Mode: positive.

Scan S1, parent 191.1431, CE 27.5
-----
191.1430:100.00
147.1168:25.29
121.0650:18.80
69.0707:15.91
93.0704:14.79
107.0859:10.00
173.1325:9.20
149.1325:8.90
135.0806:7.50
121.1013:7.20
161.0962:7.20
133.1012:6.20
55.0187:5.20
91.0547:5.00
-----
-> The ion is C13H19O+.
Structure candidates, most likely first: 0.06 4-[(E)-but-2-enylidene]-3,5,5-trimethylcyclohex-2-en-1-one, CC=CC=C1C(C)=CC(=O)CC1(C)C as [M+H]+; 0.04 4-Oxo-.beta.-isodamascol, C=C(C)C(O)C1=C(C)C(=O)CCC1(C)C as [M+H-H2O]+; 0.03 CC12C=CC(=O)CC1C(C)(C)C(O)CC2 as [M+H-H2O]+; 0.87 not listed
Assigned peaks: 55.0187 C3H3O+; 69.0707 C5H9+; 91.0547 C7H7+; 93.0704 C7H9+; 107.0859 C8H11+; 121.0650 C8H9O+; 121.1013 C9H13+; 133.1012 C10H13+; 135.0806 C9H11O+; 147.1168 C11H15+; 149.1325 C11H17+; 161.0962 C11H13O+; 173.1325 C13H17+; 191.1430 C13H19O+ precursor

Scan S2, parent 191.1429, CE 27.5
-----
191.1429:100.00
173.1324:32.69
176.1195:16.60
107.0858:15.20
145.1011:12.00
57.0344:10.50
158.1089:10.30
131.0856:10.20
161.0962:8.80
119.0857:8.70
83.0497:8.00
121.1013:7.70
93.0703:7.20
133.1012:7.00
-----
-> The ion is C13H19O+.
Assigned peaks: 57.0344 C3H5O+; 83.0497 C5H7O+; 93.0703 C7H9+; 107.0858 C8H11+; 119.0857 C9H11+; 121.1013 C9H13+; 131.0856 C10H11+; 133.1012 C10H13+; 145.1011 C11H13+; 158.1089 C12H14+•; 161.0962 C11H13O+; 173.1324 C13H17+; 176.1195 C12H16O+•; 191.1429 C13H19O+ precursor

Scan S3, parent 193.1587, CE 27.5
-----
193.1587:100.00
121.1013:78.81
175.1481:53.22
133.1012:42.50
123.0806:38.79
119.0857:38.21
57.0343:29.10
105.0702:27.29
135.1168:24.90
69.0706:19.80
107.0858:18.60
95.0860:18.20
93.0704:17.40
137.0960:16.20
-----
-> The ion is C13H21O+.
Structure candidates for C13H20O [M+H]+, most likely first: 0.26 1-(2,4-dimethylcyclohex-3-en-1-yl)pent-1-en-3-one, CCC(=O)C=CC1CCC(C)=CC1C; 0.06 1-(2,6,6-trimethylcyclohexa-1,3-dien-1-yl)butan-2-one, CCC(=O)CC1=C(C)C=CCC1(C)C; 0.68 not listed
Assigned peaks: 57.0343 C3H5O+; 69.0706 C5H9+; 93.0704 C7H9+; 95.0860 C7H11+; 105.0702 C8H9+; 107.0858 C8H11+; 119.0857 C9H11+; 121.1013 C9H13+; 123.0806 C8H11O+; 133.1012 C10H13+; 135.1168 C10H15+; 137.0960 C9H13O+; 175.1481 C13H19+; 193.1587 C13H21O+ precursor

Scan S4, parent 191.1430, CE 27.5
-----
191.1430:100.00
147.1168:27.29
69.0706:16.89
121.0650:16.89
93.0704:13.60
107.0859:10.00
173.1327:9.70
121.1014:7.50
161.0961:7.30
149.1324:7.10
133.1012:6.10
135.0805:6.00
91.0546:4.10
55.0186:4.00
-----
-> The ion is C13H19O+.
Structure candidates, most likely first: 0.06 4-[(E)-but-2-enylidene]-3,5,5-trimethylcyclohex-2-en-1-one, CC=CC=C1C(C)=CC(=O)CC1(C)C as [M+H]+; 0.04 4-Oxo-.beta.-isodamascol, C=C(C)C(O)C1=C(C)C(=O)CCC1(C)C as [M+H-H2O]+; 0.03 CC12C=CC(=O)CC1C(C)(C)C(O)CC2 as [M+H-H2O]+; 0.87 not listed
Assigned peaks: 55.0186 C3H3O+; 69.0706 C5H9+; 91.0546 C7H7+; 93.0704 C7H9+; 107.0859 C8H11+; 121.0650 C8H9O+; 121.1014 C9H13+; 133.1012 C10H13+; 135.0805 C9H11O+; 147.1168 C11H15+; 149.1324 C11H17+; 161.0961 C11H13O+; 173.1327 C13H17+; 191.1430 C13H19O+ precursor

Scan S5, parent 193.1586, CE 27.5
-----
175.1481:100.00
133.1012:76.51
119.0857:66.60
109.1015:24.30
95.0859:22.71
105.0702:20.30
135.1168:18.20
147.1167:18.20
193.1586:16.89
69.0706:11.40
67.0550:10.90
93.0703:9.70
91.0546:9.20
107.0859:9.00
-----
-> The ion is C13H21O+.
Assigned peaks: 67.0550 C5H7+; 69.0706 C5H9+; 91.0546 C7H7+; 93.0703 C7H9+; 95.0859 C7H11+; 105.0702 C8H9+; 107.0859 C8H11+; 109.1015 C8H13+; 119.0857 C9H11+; 133.1012 C10H13+; 135.1168 C10H15+; 147.1167 C11H15+; 175.1481 C13H19+; 193.1586 C13H21O+ precursor

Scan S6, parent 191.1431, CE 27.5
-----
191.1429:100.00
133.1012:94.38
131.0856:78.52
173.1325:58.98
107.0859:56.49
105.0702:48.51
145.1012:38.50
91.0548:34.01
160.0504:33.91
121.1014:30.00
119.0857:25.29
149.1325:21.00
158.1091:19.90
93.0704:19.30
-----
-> The ion is C13H19O+.
Assigned peaks: 91.0548 C7H7+; 93.0704 C7H9+; 105.0702 C8H9+; 107.0859 C8H11+; 119.0857 C9H11+; 121.1014 C9H13+; 131.0856 C10H11+; 133.1012 C10H13+; 145.1012 C11H13+; 149.1325 C11H17+; 158.1091 C12H14+•; 173.1325 C13H17+; 191.1429 C13H19O+ precursor

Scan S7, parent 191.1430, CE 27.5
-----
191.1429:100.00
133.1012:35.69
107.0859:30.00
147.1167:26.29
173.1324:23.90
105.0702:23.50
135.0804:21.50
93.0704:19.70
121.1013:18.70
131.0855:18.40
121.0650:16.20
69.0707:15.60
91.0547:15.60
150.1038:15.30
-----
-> The ion is C13H19O+.
Assigned peaks: 69.0707 C5H9+; 91.0547 C7H7+; 93.0704 C7H9+; 105.0702 C8H9+; 107.0859 C8H11+; 121.0650 C8H9O+; 121.1013 C9H13+; 131.0855 C10H11+; 133.1012 C10H13+; 135.0804 C9H11O+; 147.1167 C11H15+; 150.1038 C10H14O+•; 173.1324 C13H17+; 191.1429 C13H19O+ precursor

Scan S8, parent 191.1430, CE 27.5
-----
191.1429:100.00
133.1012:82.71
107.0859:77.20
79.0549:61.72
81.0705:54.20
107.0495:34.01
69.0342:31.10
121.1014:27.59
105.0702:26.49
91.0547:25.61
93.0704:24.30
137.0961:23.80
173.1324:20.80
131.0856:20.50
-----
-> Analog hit: Dihydrojasmonic Acid | CCCCCC1C(=O)CCC1CC(=O)O | [M+H-2H2O]+ | delta +14.0157 | +CH2. (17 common, 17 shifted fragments) That gives C13H19O+. Suggests one more CH2 (methylated form or homolog). The link is tentative.
Assigned peaks: 69.0342 C4H5O+; 79.0549 C6H7+; 81.0705 C6H9+; 91.0547 C7H7+; 93.0704 C7H9+; 105.0702 C8H9+; 107.0495 C7H7O+; 107.0859 C8H11+; 121.1014 C9H13+; 131.0856 C10H11+; 133.1012 C10H13+; 137.0961 C9H13O+; 173.1324 C13H17+; 191.1429 C13H19O+ precursor

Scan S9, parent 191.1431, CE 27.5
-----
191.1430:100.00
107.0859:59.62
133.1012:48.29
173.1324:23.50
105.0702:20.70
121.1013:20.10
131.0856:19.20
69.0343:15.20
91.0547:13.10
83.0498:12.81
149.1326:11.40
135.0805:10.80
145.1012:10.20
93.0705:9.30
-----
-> The ion is C13H19O+.
Assigned peaks: 69.0343 C4H5O+; 83.0498 C5H7O+; 91.0547 C7H7+; 93.0705 C7H9+; 105.0702 C8H9+; 107.0859 C8H11+; 121.1013 C9H13+; 131.0856 C10H11+; 133.1012 C10H13+; 135.0805 C9H11O+; 145.1012 C11H13+; 149.1326 C11H17+; 173.1324 C13H17+; 191.1430 C13H19O+ precursor

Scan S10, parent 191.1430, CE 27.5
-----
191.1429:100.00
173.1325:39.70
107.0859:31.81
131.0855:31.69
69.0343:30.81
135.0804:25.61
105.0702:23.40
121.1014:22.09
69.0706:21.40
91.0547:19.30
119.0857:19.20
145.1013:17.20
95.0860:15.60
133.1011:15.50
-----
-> Ion C13H19O+, likely [M+H]+ of C13H18O; structure open.
Structure candidates for C13H18O [M+H]+, most likely first: 0.17 Damascenone, CC=CC(=O)C1=C(C)C=CCC1(C)C; 0.14 4-[(E)-but-2-enylidene]-3,5,5-trimethylcyclohex-2-en-1-one, CC=CC=C1C(C)=CC(=O)CC1(C)C; 0.05 4,8,8a-trimethyl-1,4a,5,6-tetrahydronaphthalen-2-one, CC1=CC(=O)CC2(C)C(C)=CCCC12; 0.64 not listed
Assigned peaks: 69.0343 C4H5O+; 69.0706 C5H9+; 91.0547 C7H7+; 95.0860 C7H11+; 105.0702 C8H9+; 107.0859 C8H11+; 119.0857 C9H11+; 121.1014 C9H13+; 131.0855 C10H11+; 133.1011 C10H13+; 135.0804 C9H11O+; 145.1013 C11H13+; 173.1325 C13H17+; 191.1429 C13H19O+ precursor

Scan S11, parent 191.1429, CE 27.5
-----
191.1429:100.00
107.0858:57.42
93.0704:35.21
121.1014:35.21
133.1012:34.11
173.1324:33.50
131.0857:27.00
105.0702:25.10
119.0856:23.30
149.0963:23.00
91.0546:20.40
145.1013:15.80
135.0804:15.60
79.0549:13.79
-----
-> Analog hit: Dihydrojasmonic Acid | CCCCCC1C(=O)CCC1CC(=O)O | [M+H-2H2O]+ | delta +14.0157 | +CH2. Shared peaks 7, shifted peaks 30. Ion formula C13H19O+. Probably one more CH2 (methylated form or homolog); the site is not known. Treat the relationship as a lead only.
Assigned peaks: 79.0549 C6H7+; 91.0546 C7H7+; 93.0704 C7H9+; 105.0702 C8H9+; 107.0858 C8H11+; 119.0856 C9H11+; 121.1014 C9H13+; 131.0857 C10H11+; 133.1012 C10H13+; 135.0804 C9H11O+; 145.1013 C11H13+; 149.0963 C10H13O+; 173.1324 C13H17+; 191.1429 C13H19O+ precursor

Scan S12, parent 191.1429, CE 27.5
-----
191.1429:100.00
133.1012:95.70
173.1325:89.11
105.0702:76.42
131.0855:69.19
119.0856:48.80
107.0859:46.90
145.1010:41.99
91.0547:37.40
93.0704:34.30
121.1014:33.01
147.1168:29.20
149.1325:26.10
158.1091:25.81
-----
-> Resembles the [M+H-2H2O]+ spectrum of Dihydrojasmonic Acid (CCCCCC1C(=O)CCC1CC(=O)O, m/z 177.1274); the precursor differs by +CH2. 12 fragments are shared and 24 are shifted. Ion formula C13H19O+. Most simply one more CH2 (methylated form or homolog), position undetermined. The link is tentative.
Assigned peaks: 91.0547 C7H7+; 93.0704 C7H9+; 105.0702 C8H9+; 107.0859 C8H11+; 119.0856 C9H11+; 121.1014 C9H13+; 131.0855 C10H11+; 133.1012 C10H13+; 145.1010 C11H13+; 147.1168 C11H15+; 149.1325 C11H17+; 158.1091 C12H14+•; 173.1325 C13H17+; 191.1429 C13H19O+ precursor

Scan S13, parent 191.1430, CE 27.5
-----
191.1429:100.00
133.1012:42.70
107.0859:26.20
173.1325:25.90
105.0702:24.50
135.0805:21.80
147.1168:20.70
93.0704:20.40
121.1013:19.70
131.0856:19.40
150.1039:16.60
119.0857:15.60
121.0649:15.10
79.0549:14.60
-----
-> The ion is C13H19O+.
Assigned peaks: 79.0549 C6H7+; 93.0704 C7H9+; 105.0702 C8H9+; 107.0859 C8H11+; 119.0857 C9H11+; 121.0649 C8H9O+; 121.1013 C9H13+; 131.0856 C10H11+; 133.1012 C10H13+; 135.0805 C9H11O+; 147.1168 C11H15+; 150.1039 C10H14O+•; 173.1325 C13H17+; 191.1429 C13H19O+ precursor

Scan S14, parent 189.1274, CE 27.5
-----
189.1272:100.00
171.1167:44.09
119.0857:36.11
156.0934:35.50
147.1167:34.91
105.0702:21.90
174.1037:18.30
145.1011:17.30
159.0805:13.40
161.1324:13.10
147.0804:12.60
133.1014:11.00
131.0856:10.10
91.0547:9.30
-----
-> The ion is C13H17O+.
Assigned peaks: 91.0547 C7H7+; 105.0702 C8H9+; 119.0857 C9H11+; 131.0856 C10H11+; 133.1014 C10H13+; 145.1011 C11H13+; 147.0804 C10H11O+; 147.1167 C11H15+; 156.0934 C12H12+•; 159.0805 C11H11O+; 161.1324 C12H17+; 171.1167 C13H15+; 174.1037 C12H14O+•; 189.1272 C13H17O+ precursor

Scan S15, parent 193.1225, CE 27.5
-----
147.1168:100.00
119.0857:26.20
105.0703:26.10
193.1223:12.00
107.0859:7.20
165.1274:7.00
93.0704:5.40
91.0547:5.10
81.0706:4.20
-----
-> The ion is C12H17O2+.
Assigned peaks: 81.0706 C6H9+; 91.0547 C7H7+; 93.0704 C7H9+; 105.0703 C8H9+; 107.0859 C8H11+; 119.0857 C9H11+; 147.1168 C11H15+; 165.1274 C11H17O+; 193.1223 C12H17O2+ precursor

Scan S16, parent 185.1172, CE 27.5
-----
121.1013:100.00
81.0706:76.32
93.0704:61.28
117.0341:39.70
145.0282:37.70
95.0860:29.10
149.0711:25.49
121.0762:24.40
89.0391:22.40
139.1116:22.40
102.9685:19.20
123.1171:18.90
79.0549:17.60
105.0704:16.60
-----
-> The ion is C10H17O3+.
Assigned peaks: 79.0549 C6H7+; 81.0706 C6H9+; 89.0391 C7H5+; 93.0704 C7H9+; 95.0860 C7H11+; 105.0704 C8H9+; 121.1013 C9H13+; 123.1171 C9H15+; 139.1116 C9H15O+

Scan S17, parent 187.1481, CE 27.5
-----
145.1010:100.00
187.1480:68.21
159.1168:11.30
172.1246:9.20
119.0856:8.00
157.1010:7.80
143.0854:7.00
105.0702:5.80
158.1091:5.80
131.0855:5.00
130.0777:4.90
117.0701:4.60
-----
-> The ion is C14H19+.
Assigned peaks: 105.0702 C8H9+; 117.0701 C9H9+; 119.0856 C9H11+; 131.0855 C10H11+; 143.0854 C11H11+; 145.1010 C11H13+; 157.1010 C12H13+; 159.1168 C12H15+; 187.1480 C14H19+ precursor

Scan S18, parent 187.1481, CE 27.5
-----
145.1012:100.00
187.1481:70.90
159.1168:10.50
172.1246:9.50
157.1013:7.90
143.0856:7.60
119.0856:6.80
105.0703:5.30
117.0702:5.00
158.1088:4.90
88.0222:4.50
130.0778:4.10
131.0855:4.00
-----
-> The ion is C14H19+.
Assigned peaks: 105.0703 C8H9+; 117.0702 C9H9+; 119.0856 C9H11+; 131.0855 C10H11+; 143.0856 C11H11+; 145.1012 C11H13+; 157.1013 C12H13+; 159.1168 C12H15+; 187.1481 C14H19+ precursor

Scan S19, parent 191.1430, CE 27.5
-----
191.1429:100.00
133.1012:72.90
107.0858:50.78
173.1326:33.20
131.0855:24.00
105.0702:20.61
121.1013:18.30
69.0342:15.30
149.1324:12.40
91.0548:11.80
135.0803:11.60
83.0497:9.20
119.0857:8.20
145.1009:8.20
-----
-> The ion is C13H19O+.
Assigned peaks: 69.0342 C4H5O+; 83.0497 C5H7O+; 91.0548 C7H7+; 105.0702 C8H9+; 107.0858 C8H11+; 119.0857 C9H11+; 121.1013 C9H13+; 131.0855 C10H11+; 133.1012 C10H13+; 135.0803 C9H11O+; 145.1009 C11H13+; 149.1324 C11H17+; 173.1326 C13H17+; 191.1429 C13H19O+ precursor

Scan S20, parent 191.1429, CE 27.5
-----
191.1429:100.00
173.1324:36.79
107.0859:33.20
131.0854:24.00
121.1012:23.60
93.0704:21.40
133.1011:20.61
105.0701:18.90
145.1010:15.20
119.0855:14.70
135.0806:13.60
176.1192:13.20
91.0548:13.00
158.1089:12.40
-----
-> The ion is C13H19O+.
Assigned peaks: 91.0548 C7H7+; 93.0704 C7H9+; 105.0701 C8H9+; 107.0859 C8H11+; 119.0855 C9H11+; 121.1012 C9H13+; 131.0854 C10H11+; 133.1011 C10H13+; 135.0806 C9H11O+; 145.1010 C11H13+; 158.1089 C12H14+•; 173.1324 C13H17+; 176.1192 C12H16O+•; 191.1429 C13H19O+ precursor

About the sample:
Source given for the study: Leonurus japonicus
MS platform: Q Exactive
Project: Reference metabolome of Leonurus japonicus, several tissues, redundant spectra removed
